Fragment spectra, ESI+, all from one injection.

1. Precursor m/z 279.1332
70.0655 / 0.178 C4H8N+ pyrrolinium (proline/pyrrolidine immonium)
84.0809 / 0.086 C5H10N+ loss of C9H9NO4
86.0965 / 0.040 C5H12N+ loss of C9H7NO4
114.0549 / 0.044 C5H8NO2+ from *N1CCCC1C(=O)O
116.0706 / 1.000 C5H10NO2+ from *N1CCCC1C(=O)O
117.0741 / 0.052
119.0491 / 0.044 C8H7O+ loss of C6H12N2O3
120.0808 / 0.073 C8H10N+ phenylalanine immonium
132.0655 / 0.044 C5H10NO3+ loss of C9H9NO
136.0757 / 0.885 C8H10NO+ tyrosine immonium
137.0794 / 0.072
234.1125 / 0.067 C13H16NO3+ loss of CH3NO
262.1069 / 0.068 C14H16NO4+ loss of NH3
279.1331 / 0.230 C14H19N2O4+ (precursor)
Result: Level 2: tyrosyl-proline | C14H18N2O4 | [M+H]+ | NC(Cc1ccc(O)cc1)C(=O)N1CCCC1C(=O)O. Retention time: 0.6 min.

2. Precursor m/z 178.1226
58.0656 / 0.187 C3H8N+ loss of C8H8O
91.0542 / 0.108 C7H7+ loss of C4H9NO
119.0491 / 0.452 C8H7O+ loss of C3H9N
120.0525 / 0.040
120.0807 / 0.023 C8H10N+ loss of C3H6O
128.9508 / 0.034
146.9615 / 0.028
178.1226 / 1.000 C11H16NO+ (precursor)
Result: Ion formula C11H16NO+; adduct and structure open. Retention time: 0.8 min.
Ranked candidates for C11H16NO [M]+: (3-formylphenyl)methyl-trimethylazanium, C[N+](C)(C)Cc1cccc(C=O)c1: 0.34; (2-formylphenyl)methyl-trimethylazanium, C[N+](C)(C)Cc1ccccc1C=O: 0.27; trimethyl(phenacyl)azanium, C[N+](C)(C)CC(=O)c1ccccc1: 0.16; (4-formylphenyl)methyl-trimethylazanium, C[N+](C)(C)Cc1ccc(C=O)cc1: 0.04; something else: 0.19

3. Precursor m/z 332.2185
70.0654 / 0.064 C4H8N+
72.0811 / 0.435 C4H10N+
84.0809 / 0.178 C5H10N+
86.0965 / 1.000 C5H12N+
87.0999 / 0.047
114.0661 / 0.180 C4H8N3O+
116.0706 / 0.048
120.0653 / 0.044 C4H10NO3+
123.0443 / 0.102 C7H7O2+
185.1647 / 0.463 C10H21N2O+ loss of C5H9NO4
186.1239 / 0.069 C8H16N3O2+ loss of C7H14O3
186.1680 / 0.052
199.1806 / 0.081 C11H23N2O+ loss of C4H7NO4
201.1232 / 0.045 C9H17N2O3+ loss of C6H13NO2
213.1597 / 0.146 C11H21N2O2+ loss of C4H9NO3
297.1119 / 0.050
Result: Ion C15H30N3O5+, likely [M+H]+ of C15H29N3O5; structure open. Retention time: 0.8 min.
Ranked candidates for C15H29N3O5 [M+H]+: Leu-Val-Thr, CC(C)CC(N)C(=O)NC(C(=O)NC(C(=O)O)C(C)O)C(C)C: 0.09; Ile-Val-Thr, CCC(C)C(N)C(=O)NC(C(=O)NC(C(=O)O)C(C)O)C(C)C: 0.03; something else: 0.88

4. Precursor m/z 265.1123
70.0654 / 0.083 C4H8N+ loss of C8H9N3OS
72.0811 / 0.083 C4H10N+ loss of C8H7N3OS
84.0808 / 0.109 C5H10N+ loss of C7H7N3OS
86.0964 / 0.116 C5H12N+ loss of C7H5N3OS
120.0806 / 0.251 C8H10N+ loss of C4H7N3OS
122.0712 / 1.000 C6H8N3+ loss of C6H9NOS
132.0809 / 0.059 C9H10N+ loss of C3H7N3OS
144.0479 / 0.257 C6H10NOS+ loss of C6H7N3
182.1279 / 0.081
Result: Ion formula C12H17N4OS+; adduct and structure open. Retention time: 0.9 min.

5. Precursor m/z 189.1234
69.0702 / 0.042 C5H9+ loss of C3H8N2O3
75.0555 / 0.231 C2H7N2O+ loss of C6H10O2
86.0965 / 1.000 C5H12N+ loss of C3H5NO3
87.0997 / 0.054
132.1018 / 0.521 C6H14NO2+ loss of C2H3NO
143.1178 / 0.733 C7H15N2O+ loss of CH2O2
144.1215 / 0.063
Result: Ion C8H17N2O3+, likely [M+H]+ of C8H16N2O3; structure open. Likely class: Carboxylic acids and derivatives. Retention time: 0.6 min.
Ranked candidates for C8H16N2O3 [M+H]+: Gly-Ile, CCC(C)C(NC(=O)CN)C(=O)O: 0.15; Gly-Leu, CC(C)CC(NC(=O)CN)C(=O)O: 0.12; something else: 0.73

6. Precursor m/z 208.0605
131.0491 / 0.043 C9H7O+ loss of CH3NO3
144.0442 / 0.046 C9H6NO+ loss of CH2O2 + H2O
148.1120 / 0.048
162.0549 / 1.000 C9H8NO2+ loss of CH2O2
163.0585 / 0.111
190.0498 / 0.116 C10H8NO3+ loss of H2O
Result: Ion formula C10H10NO4+; adduct and structure open. Retention time: 0.7 min.

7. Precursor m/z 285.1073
70.0654 / 0.114 C4H8N+
72.0811 / 0.078 C4H10N+
84.0809 / 0.206 C5H10N+
86.0966 / 0.081 C5H12N+ loss of C7H5NO6
116.0706 / 0.143 C5H10NO2+ loss of C7H7NO4
136.0757 / 0.160 C8H10NO+ loss of C4H7NO5
146.0598 / 0.083 C9H8NO+ loss of C3H9NO5
152.0706 / 0.083 C8H10NO2+ loss of C4H7NO4
180.0655 / 0.473 C9H10NO3+ loss of C3H7NO3
182.0812 / 0.326 C9H12NO3+ loss of C3H5NO3
188.0705 / 0.257 C11H10NO2+ loss of CH7NO4
203.0816 / 0.135 C11H11N2O2+ loss of CH6O4
207.0764 / 0.232 C10H11N2O3+ loss of C2H6O3
208.0605 / 1.000 C10H10NO4+ loss of C2H7NO2
209.0639 / 0.114
222.0762 / 0.347 C11H12NO4+ loss of CH5NO2
225.0872 / 0.423 C10H13N2O4+ loss of C2H4O2
232.0604 / 0.414 C12H10NO4+ loss of 2 H2O + NH3
249.0869 / 0.325 C12H13N2O4+ loss of 2 H2O
250.0703 / 0.770 C12H12NO5+ loss of H2O + NH3
251.0738 / 0.117
267.0974 / 0.087 C12H15N2O5+ loss of H2O
Result: Ion formula C12H17N2O6+; adduct and structure open. Retention time: 0.7 min.

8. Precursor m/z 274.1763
70.0654 / 0.254 C4H8N+
72.0811 / 0.282 C4H10N+
84.0445 / 0.077 C4H6NO+ loss of C8H18N2O3
84.0809 / 0.500 C5H10N+ loss of C7H14N2O4
86.0965 / 1.000 C5H12N+ loss of C7H12N2O4
110.0602 / 0.121 C6H8NO+ loss of C6H16N2O3
116.0706 / 0.294 C5H10NO2+ loss of C7H14N2O2
120.0807 / 0.076 C8H10N+ loss of C4H14N2O4
123.0439 / 0.176 C7H7O2+ loss of C5H17N3O2
129.1021 / 0.127 C6H13N2O+ loss of C6H11NO3
130.0862 / 0.521 C6H12NO2+ loss of C6H12N2O2
152.0706 / 0.162
157.1336 / 0.813 C8H17N2O+ loss of C4H7NO3
158.1175 / 0.145 C8H16NO2+ loss of C4H8N2O2
158.1367 / 0.083
169.0970 / 0.154 C8H13N2O2+ loss of C4H11NO2
185.1284 / 0.219 C9H17N2O2+ loss of C3H7NO2
193.0500 / 0.074
211.1078 / 0.274 C10H15N2O3+ loss of C2H9NO
229.0701 / 0.078
229.1530 / 0.073
274.1761 / 0.137 C12H24N3O4+ (precursor)
Result: Ion C12H24N3O4+, likely [M+H]+ of C12H23N3O4; structure open. Retention time: 0.5 min.

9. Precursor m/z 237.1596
70.0655 / 0.042 C4H8N+ loss of C9H13NO2
72.0811 / 0.586 C4H10N+ loss of C9H11NO2
84.0808 / 0.103 C5H10N+ loss of C8H11NO2
86.0965 / 0.083 C5H12N+ loss of C8H9NO2
107.0491 / 0.365 C7H7O+ loss of C6H14N2O
120.0807 / 0.367 C8H10N+ loss of C5H11NO2
123.0551 / 0.050 C6H7N2O+ loss of C7H14O
132.0807 / 0.613 C9H10N+ loss of C4H11NO2
146.0965 / 0.043 C10H12N+ loss of C3H9NO2
149.0598 / 0.189 C9H9O2+ loss of C4H12N2
174.0913 / 0.153 C11H12NO+ loss of C2H9NO
178.0862 / 0.373 C10H12NO2+ loss of C3H9N
192.0662 / 0.066
192.1018 / 0.761 C11H14NO2+ loss of C2H7N
213.9228 / 0.049
220.1332 / 1.000 C13H18NO2+ loss of NH3
221.1369 / 0.175
237.1595 / 0.591 C13H21N2O2+ (precursor)
Result: Ion formula C13H21N2O2+; adduct and structure open. Retention time: 0.6 min.

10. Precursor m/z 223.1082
58.0656 / 0.080 C3H8N+ loss of C8H7NO3
93.0699 / 0.061 C7H9+ from *Cc1ccccc1
119.0490 / 0.073 C8H7O+ loss of C3H8N2O2
120.0807 / 1.000 C8H10N+ phenylalanine immonium
121.0649 / 0.046 C8H9O+ loss of C3H6N2O2
121.0841 / 0.094
165.0546 / 0.093 C9H9O3+ loss of C2H6N2
166.0863 / 0.564 C9H12NO2+ from *NC(Cc1ccccc1)C(=O)O
167.0898 / 0.067
177.1022 / 0.190 C10H13N2O+ loss of CH2O2
178.1225 / 0.050
Result: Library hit: Glycyl-L-phenylalanine; C11H14N2O3; [M+H]+; NCC(=O)NC(Cc1ccccc1)C(=O)O. Retention time: 0.8 min.

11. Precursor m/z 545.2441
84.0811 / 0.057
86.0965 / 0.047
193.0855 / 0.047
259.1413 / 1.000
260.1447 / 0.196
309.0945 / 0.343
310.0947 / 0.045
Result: No annotation. Retention time: 0.9 min.

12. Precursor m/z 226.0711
70.0655 / 0.487 C4H8N+ loss of C6H4O5
84.0809 / 0.180
86.0963 / 0.051
90.9766 / 0.058
116.0706 / 0.047
120.0807 / 0.057 C8H10N+ loss of C2H2O5
126.0548 / 0.063 C6H8NO2+ loss of C4H4O3
136.0756 / 0.268 C8H10NO+ loss of C2H2O4
139.0021 / 0.086
140.0704 / 0.078 C7H10NO2+ loss of C3H2O3
152.0704 / 0.358 C8H10NO2+ loss of C2H2O3
154.0862 / 0.090 C8H12NO2+ loss of C2O3
162.0549 / 0.056 C9H8NO2+ loss of CH2O2 + H2O
162.0913 / 0.058
167.0699 / 0.116 C9H11O3+ loss of CHNO2
177.0543 / 0.050
180.0655 / 0.991 C9H10NO3+ loss of CH2O2
181.0683 / 0.081
182.0811 / 0.455 C9H12NO3+ loss of CO2
184.9693 / 0.049
208.0596 / 0.156 C10H10NO4+ loss of H2O
226.0710 / 1.000 C10H12NO5+ (precursor)
Result: Ion C10H12NO5+, likely [M+H]+ of C10H11NO5; structure open. Retention time: 0.7 min.

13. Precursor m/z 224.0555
80.0496 / 0.091 C5H6N+ loss of C5H4O5
108.0443 / 1.000 C6H6NO+ loss of C4H4O4
109.0477 / 0.077
120.0807 / 0.183
123.0439 / 0.054 C7H7O2+ loss of C3H3NO3
160.0393 / 0.091 C9H6NO2+ loss of CH2O2 + H2O
165.0546 / 0.056 C9H9O3+ loss of CHNO2
178.0498 / 0.358 C9H8NO3+ loss of CH2O2
206.0447 / 0.210 C10H8NO4+ loss of H2O
Result: Ion C10H10NO5+, likely [M+H]+ of C10H9NO5; structure open. Retention time: 0.6 min.
Ranked candidates for C10H9NO5 [M+H]+: O=Cc1ccc2n1C(CC(=O)O)C(=O)OC2 (in silico): 0.09; O=C1C=CC(=NC(CC(=O)O)C(=O)O)C=C1 (in silico): 0.04; something else: 0.87

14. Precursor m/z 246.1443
70.0290 / 0.055 C3H4NO+ loss of C7H16N2O3
70.0654 / 0.387 C4H8N+ loss of C6H12N2O4
72.0810 / 0.081 C4H10N+ loss of C6H10N2O4
84.0807 / 0.111 C5H10N+ loss of C5H10N2O4
86.0965 / 1.000 C5H12N+ loss of C5H8N2O4
87.0554 / 0.214 C3H7N2O+ loss of C7H13NO3
87.0995 / 0.054
112.0868 / 0.299
115.0501 / 0.174 C4H7N2O2+ loss of C6H13NO2
121.0646 / 0.063
124.0869 / 0.054
132.1018 / 0.556 C6H14NO2+ loss of C4H6N2O2
133.1047 / 0.043
143.1178 / 0.133 C7H15N2O+ loss of C3H5NO3
144.0805 / 0.050
166.0864 / 0.042 C9H12NO2+ loss of CH8N2O2
189.1233 / 0.126 C8H17N2O3+ loss of C2H3NO
201.1232 / 0.163 C9H17N2O3+ loss of CH3NO
Result: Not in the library, but it fragments like aspartylleucine (CC(C)CC(NC(=O)C(N)CC(=O)O)C(=O)O) offset by -0.9840 = +HN -O. So [M+H]+ of C10H19N3O4. The link is tentative. Retention time: 0.7 min.

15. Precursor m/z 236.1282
70.0654 / 0.041 C4H8N+ loss of C9H10O3
72.0810 / 0.138 C4H10N+ loss of C9H8O3
91.0543 / 0.043 C7H7+ loss of C6H11NO3
119.0730 / 0.162 C8H9N+•
120.0809 / 0.221 C8H10N+ loss of C5H8O3
149.0597 / 0.119 C9H9O2+ loss of C4H9NO
166.0863 / 0.253 C9H12NO2+ loss of C4H6O
172.1120 / 0.089 C12H14N+ loss of CH2O2 + H2O
190.1225 / 1.000 C12H16NO+ loss of CH2O2
191.1264 / 0.137
220.1332 / 0.261
236.1279 / 0.187 C13H18NO3+ (precursor)
Result: Ion C13H18NO3+, likely [M+H]+ of C13H17NO3; structure open. Likely class: Carboxylic acids and derivatives. Retention time: 1.0 min.
Ranked candidates for C13H17NO3 [M+H]+: 2-(2-methylpropanoylamino)-3-phenylpropanoic acid, CC(C)C(=O)NC(Cc1ccccc1)C(=O)O: 0.08; CC(=O)C(C)NC(Cc1ccccc1)C(=O)O (in silico): 0.06; Phe-C4:0, CCCC(=O)NC(Cc1ccccc1)C(=O)O: 0.05; something else: 0.81

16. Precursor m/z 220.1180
60.0448 / 0.227
72.0446 / 0.077 C3H6NO+ loss of C6H12O4
85.0649 / 0.073 C5H9O+ loss of C4H9NO4
86.0965 / 0.207 C5H12N+ loss of C4H6O5
90.0549 / 1.000 C3H8NO2+ loss of C6H10O3
98.0236 / 0.073 C4H4NO2+ loss of C5H14O3
103.0753 / 0.078 C5H11O2+ loss of C4H7NO3
116.0341 / 0.160 C4H6NO3+ loss of C5H12O2
124.0756 / 0.120 C7H10NO+ loss of C2H8O4
132.1018 / 0.202
142.0862 / 0.069 C7H12NO2+ loss of C2H6O3
173.1284 / 0.143
175.0864 / 0.059
184.0968 / 0.226 C9H14NO3+ loss of 2 H2O
202.1072 / 0.313 C9H16NO4+ loss of H2O
220.1181 / 0.302 C9H18NO5+ (precursor)
Result: Formula C9H17NO5, ion [M+H]+. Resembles pantothenic acid (CC(C)(CO)C(O)C(=O)NCCC(=O)O) but not peak for peak; possibly an isomer. (Organooxygen compounds). Retention time: 0.5 min.

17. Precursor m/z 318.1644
70.0655 / 0.100 C4H8N+
72.0811 / 0.354 C4H10N+
84.0446 / 0.074 C4H6NO+
84.0809 / 0.282 C5H10N+
86.0965 / 1.000 C5H12N+
87.0997 / 0.056
102.0549 / 0.051 C4H8NO2+
116.0706 / 0.068 C5H10NO2+
129.1022 / 0.056 C6H13N2O+ loss of C7H11NO5
130.0499 / 0.072 C5H8NO3+ loss of C8H16N2O3
130.0862 / 0.167 C6H12NO2+ loss of C7H12N2O4
143.1180 / 0.416 C7H15N2O+ loss of C6H9NO5
148.0603 / 0.235 C5H10NO4+ loss of C8H14N2O2
171.1126 / 0.084 C8H15N2O2+ loss of C5H9NO4
185.1647 / 0.305 C10H21N2O+ loss of C3H3NO5
201.0327 / 0.099
201.1231 / 0.101 C9H17N2O3+ loss of C4H7NO3
211.0864 / 0.166
213.1594 / 0.141 C11H21N2O2+ loss of C2H3NO4
227.0889 / 0.047
229.1186 / 0.054 C10H17N2O4+ loss of C3H7NO2
301.1176 / 0.202
Result: Ion C13H24N3O6+, likely [M+H]+ of C13H23N3O6; structure open. Retention time: 0.6 min.

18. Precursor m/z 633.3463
72.0810 / 1.000 C4H10N+
84.0444 / 0.177 C4H6NO+
126.0549 / 0.790 C6H8NO2+
133.0607 / 0.813 C4H9N2O3+
138.0548 / 0.171 C7H8NO2+
168.0654 / 0.070 C8H10NO3+
171.1491 / 0.684 C9H19N2O+
199.1440 / 0.925 C10H19N2O2+
200.1479 / 0.110
204.0862 / 0.364 C8H14NO5+
215.1025 / 0.187 C9H15N2O4+
232.1290 / 0.800 C9H18N3O4+
233.1329 / 0.054
253.1905 / 0.052 C14H25N2O2+
298.2132 / 0.224 C15H28N3O3+
336.1396 / 0.042
413.2323 / 0.040
430.2646 / 0.151
435.2087 / 0.152 C17H31N4O9+ loss of C10H18N2O2
Result: Ion C27H49N6O11+, likely [M+H]+ of C27H48N6O11; structure open. Likely class: Saccharolipids. Retention time: 0.7 min.
Ranked candidates for C27H48N6O11 [M+H]+: CC(=O)NC1C(NC(=O)CC(NC(=O)C(NC(=O)C(NC(=O)C(N)C(C)C)C(C)C)C(C)C)C(=O)O)OC(CO)C(O)C1O (in silico): 0.19; something else: 0.81

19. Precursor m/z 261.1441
69.0702 / 0.042
84.0445 / 0.304 C4H6NO+ loss of C7H15NO4
84.0808 / 0.048
86.0965 / 1.000 C5H12N+ loss of C6H9NO5
87.0997 / 0.059
130.0499 / 0.148 C5H8NO3+ loss of C6H13NO2
132.1019 / 0.651 C6H14NO2+ loss of C5H7NO3
198.1123 / 0.170 C10H16NO3+ loss of CH5NO2
244.1178 / 0.108 C11H18NO5+ loss of NH3
261.1441 / 0.135 C11H21N2O5+ (precursor)
Result: Level 2: gamma-Glutamylleucine | C11H20N2O5 | [M+H]+ | CC(C)CC(NC(=O)CCC(N)C(=O)O)C(=O)O No standard was run, so an isomer is possible. Retention time: 1.0 min.

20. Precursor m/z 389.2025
70.0655 / 0.209 C4H8N+
72.0812 / 0.195 C4H10N+
83.0604 / 0.328 C4H7N2+
84.0445 / 0.620 C4H6NO+
84.0810 / 0.281 C5H10N+
86.0964 / 1.000 C5H12N+
101.0710 / 0.139 C4H9N2O+
102.0547 / 0.138 C4H8NO2+
116.0707 / 0.190 C5H10NO2+
129.0658 / 0.230 C5H9N2O2+
130.0862 / 0.155 C6H12NO2+
132.1018 / 0.874 C6H14NO2+
167.0815 / 0.163 C8H11N2O2+
195.0768 / 0.233 C9H11N2O3+ loss of C7H18N2O4
212.1026 / 0.506 C9H14N3O3+ loss of C7H15NO4
213.0872 / 0.153 C9H13N2O4+ loss of C7H16N2O3
240.0980 / 0.289 C10H14N3O4+ loss of C6H15NO3
241.0813 / 0.209 C10H13N2O5+ loss of C6H16N2O2
243.1339 / 0.178 C11H19N2O4+ loss of C5H10N2O3
258.1086 / 0.213 C10H16N3O5+ loss of C6H13NO2
263.1026 / 0.352 C13H15N2O4+ loss of C3H14N2O3
371.1920 / 0.357 C16H27N4O6+ loss of H2O
Result: Ion C16H29N4O7+, likely [M+H]+ of C16H28N4O7; structure open. Likely class: Carboxylic acids and derivatives. Retention time: 0.9 min.
Ranked candidates for C16H28N4O7 [M+H]+: Gln-Glu-Leu, CC(C)CC(NC(=O)C(CCC(=O)O)NC(=O)C(N)CCC(N)=O)C(=O)O: 0.34; Gln-Glu-Ile, CCC(C)C(NC(=O)C(CCC(=O)O)NC(=O)C(N)CCC(N)=O)C(=O)O: 0.09; Glu-Gln-Leu, CC(C)CC(NC(=O)C(CCC(N)=O)NC(=O)C(N)CCC(=O)O)C(=O)O: 0.08; something else: 0.49

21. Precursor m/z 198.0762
58.0655 / 0.112 C3H8N+ loss of C6H4O4
70.0655 / 0.177 C4H8N+ loss of C5H4O4
74.0966 / 0.456
81.0335 / 0.097 C5H5O+ loss of C4H7NO3
84.0808 / 0.195 C5H10N+ loss of C4H2O4
85.0285 / 0.091 C4H5O2+ loss of C5H7NO2
93.0697 / 0.111 C7H9+ loss of C2H3NO4
100.0756 / 0.168 C5H10NO+ loss of C4H2O3
107.0488 / 0.131 C7H7O+ loss of C2H5NO3
110.0961 / 0.100 C7H12N+ loss of C2O4
125.0025 / 0.181
135.0805 / 0.158
137.0594 / 0.094 C8H9O2+ loss of CH3NO2
138.0915 / 0.122
139.0391 / 0.131 C7H7O3+ loss of C2H5NO
151.0756 / 0.138
152.0704 / 0.144 C8H10NO2+ loss of CH2O2
158.0032 / 0.094
164.0342 / 0.181 C8H6NO3+ loss of CH6O
174.9846 / 0.299
182.0447 / 1.000 C8H8NO4+ loss of CH4
198.0756 / 0.420 C9H12NO4+ (precursor)
Result: Ion formula C9H12NO4+; adduct and structure open. Retention time: 0.7 min.

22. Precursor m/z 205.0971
118.0650 / 0.079 C8H8N+ loss of C3H5NO2
132.0807 / 0.047 C9H10N+ loss of C2H3NO2
144.0807 / 0.129 C10H10N+ loss of CH3NO2
146.0600 / 0.768 C9H8NO+ loss of C2H5NO
147.0635 / 0.081
159.0917 / 0.083 C10H11N2+ loss of CH2O2
170.0600 / 0.042 C11H8NO+ loss of H2O + NH3
188.0704 / 1.000 C11H10NO2+ loss of NH3
189.0739 / 0.140
Result: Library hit: Tryptophan; C11H12N2O2; [M+H]+; NC(Cc1c[nH]c2ccccc12)C(=O)O. The spectrum does not separate it from O=C(O)CNCc1c[nH]c2ccccc12. Retention time: 0.9 min.

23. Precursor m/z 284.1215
70.0654 / 0.275 C4H8N+
84.0444 / 0.106 C4H6NO+
84.0809 / 0.417 C5H10N+
86.0966 / 0.223 C5H12N+ loss of C7H6N2O5
110.0713 / 0.193 C5H8N3+ loss of C7H10O5
130.0861 / 0.135 C6H12NO2+ loss of C6H6N2O3
138.0186 / 0.126 C6H4NO3+ loss of C6H14N2O2
182.0809 / 0.121 C9H12NO3+ loss of C3H6N2O2
188.0708 / 0.406 C11H10NO2+ loss of CH8N2O3
195.1135 / 0.091 C10H15N2O2+ loss of C2H3NO3
203.0815 / 0.387 C11H11N2O2+ loss of CH7NO3
208.0604 / 0.137 C10H10NO4+ loss of C2H8N2O
221.0927 / 0.176 C11H13N2O3+ loss of CH5NO2
238.0704 / 0.097 C11H12NO5+ loss of CH6N2
241.1191 / 0.174 C11H17N2O4+ loss of HNCO
242.0335 / 0.148
249.0869 / 1.000 C12H13N2O4+ loss of H2O + NH3
250.0707 / 0.118
260.0440 / 0.141
267.0973 / 0.277 C12H15N2O5+ loss of NH3
268.0448 / 0.118
284.1185 / 0.229
Result: Ion formula C12H18N3O5+; adduct and structure open. Retention time: 0.7 min.

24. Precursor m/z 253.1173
57.0704 / 0.069 C4H9+ loss of C8H8N2O4
60.0448 / 0.565 C2H6NO+ loss of C10H11NO3
69.0702 / 0.060 C5H9+ loss of C7H8N2O4
70.0655 / 0.176 C4H8N+ loss of C8H9NO4
72.0811 / 0.181 C4H10N+ loss of C8H7NO4
84.0809 / 0.315 C5H10N+ loss of C7H7NO4
86.0966 / 0.212 C5H12N+ loss of C7H5NO4
104.1069 / 0.269
107.0487 / 0.079
110.0709 / 0.062
120.0808 / 0.862 C8H10N+ loss of C4H7NO4
121.0646 / 0.134
121.0841 / 0.135
123.0806 / 0.068
140.0341 / 0.580
140.0688 / 0.064
154.0840 / 0.062
166.0863 / 1.000 C9H12NO2+ loss of C3H5NO2
167.0894 / 0.063
206.0812 / 0.063
207.1132 / 0.209 C11H15N2O2+ loss of CH2O2
253.1179 / 0.167 C12H17N2O4+ (precursor)
Result: Tentative: Ser-phe (C12H16N2O4, [M+H]+), NC(CO)C(=O)NC(Cc1ccccc1)C(=O)O, or a close isomer. Retention time: 0.9 min.

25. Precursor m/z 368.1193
70.0654 / 0.101 C4H8N+
84.0808 / 0.167 C5H10N+
86.0965 / 0.050 C5H12N+
110.0712 / 0.094 C5H8N3+
117.0542 / 0.079 C5H9O3+
120.0807 / 0.043 C8H10N+
130.0861 / 0.074 C6H12NO2+
136.0614 / 0.091 C5H6N5+
162.0778 / 0.127 C7H8N5+
188.0561 / 0.053 C8H6N5O+ loss of C6H12O6
192.0515 / 0.053 C7H6N5O2+ loss of C7H12O5
206.0670 / 0.059 C8H8N5O2+ loss of C6H10O5
207.1122 / 0.062 C11H15N2O2+ loss of C3H3N3O5
234.0616 / 0.093
252.0724 / 1.000 C9H10N5O4+ loss of C5H8O3
253.0753 / 0.127
Result: Ion C14H18N5O7+, likely [M+H]+ of C14H17N5O7; structure open. Likely class: Purine nucleosides. Retention time: 0.7 min.
Ranked candidates for C14H17N5O7 [M+H]+: O=C(O)CC(Nc1ncnc2c1ncn2C1CC(O)C(CO)O1)C(=O)O (in silico): 0.21; something else: 0.79

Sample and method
Sample origin: Mus musculus
Mass spectrometer: Q Exactive
Preparation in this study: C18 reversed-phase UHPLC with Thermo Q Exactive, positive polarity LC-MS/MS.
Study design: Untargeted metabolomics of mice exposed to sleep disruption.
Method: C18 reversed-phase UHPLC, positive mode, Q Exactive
Treatment: sleep disruption (group not specified)
Strain: C57BL/6N
Title: ONR MouseStudy
MassIVE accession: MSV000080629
